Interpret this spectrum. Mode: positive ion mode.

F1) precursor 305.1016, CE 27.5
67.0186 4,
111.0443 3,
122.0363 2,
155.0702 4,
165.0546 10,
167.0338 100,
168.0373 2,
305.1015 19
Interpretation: Likely formula C16H16O6 ([M+H]+, ion C16H17O6+). Likely class: Benzene and substituted derivatives. Confidence 0.99.
Peaks:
- m/z 305.1015 precursor
- m/z 167.0338 C8H7O4+
- m/z 165.0546 C9H9O3+
Structure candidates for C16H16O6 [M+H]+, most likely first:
- 0.09 COc1cc(OC)cc(C(=O)c2c(O)cc(O)cc2OC)c1 (in silico)
- 0.07 Stachybogrisephenone A, COc1cc(C)c(C(=O)c2c(O)cc(OC)cc2O)c(O)c1
- 0.84 not listed

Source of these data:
Study organism: Hypericum longistylum
Acquired on: Q Exactive
Title: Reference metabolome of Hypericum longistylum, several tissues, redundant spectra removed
